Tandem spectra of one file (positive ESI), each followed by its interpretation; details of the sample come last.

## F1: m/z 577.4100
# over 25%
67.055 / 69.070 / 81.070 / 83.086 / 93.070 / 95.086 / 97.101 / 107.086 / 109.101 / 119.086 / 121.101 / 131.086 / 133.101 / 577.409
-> Tentative composition C34H57O7+. Confidence 0.70. Observed at 5.3 min.
Assigned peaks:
  577.409 = C34H57O7+ precursor
  131.086 = C10H11+
  119.086 = C9H11+
  109.101 = C8H13+
  107.086 = C8H11+
  97.101 = C7H13+
  95.086 = C7H11+
  93.070 = C7H9+
  83.086 = C6H11+
  81.070 = C6H9+
  69.070 = C5H9+
  67.055 = C5H7+

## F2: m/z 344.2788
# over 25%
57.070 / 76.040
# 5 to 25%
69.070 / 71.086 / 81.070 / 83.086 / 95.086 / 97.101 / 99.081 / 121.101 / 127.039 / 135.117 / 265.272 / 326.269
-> Composition C19H38NO4+; not identified further. Likely class: Carboxylic acids and derivatives. Confidence 1.00. Observed at 5.4 min.
Assigned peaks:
  326.269 = C19H36NO3+
  135.117 = C10H15+
  127.039 = C6H7O3+
  99.081 = C6H11O+
  97.101 = C7H13+
  95.086 = C7H11+
  83.086 = C6H11+
  81.070 = C6H9+
  76.040 = C2H6NO2+
  71.086 = C5H11+
  69.070 = C5H9+
  57.070 = C4H9+

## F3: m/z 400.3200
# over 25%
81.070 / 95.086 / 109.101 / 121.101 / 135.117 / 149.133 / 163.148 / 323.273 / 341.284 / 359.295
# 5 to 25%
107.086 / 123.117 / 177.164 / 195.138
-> Composition C26H42NO2+; not identified further. Likely class: Steroids and steroid derivatives. Confidence 0.97. Observed at 5.4 min.
Assigned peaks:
  359.295 = C24H39O2+
  341.284 = C24H37O+
  323.273 = C24H35+
  195.138 = C12H19O2+
  177.164 = C13H21+
  163.148 = C12H19+
  149.133 = C11H17+
  135.117 = C10H15+
  123.117 = C9H15+
  109.101 = C8H13+
  107.086 = C8H11+
  95.086 = C7H11+
  81.070 = C6H9+

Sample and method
Acquired on: Q Exactive
Study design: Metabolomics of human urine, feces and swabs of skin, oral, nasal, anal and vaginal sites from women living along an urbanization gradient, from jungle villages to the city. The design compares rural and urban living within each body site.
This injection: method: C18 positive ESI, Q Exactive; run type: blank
Study: Amerindians UrbanizationGradient
Repository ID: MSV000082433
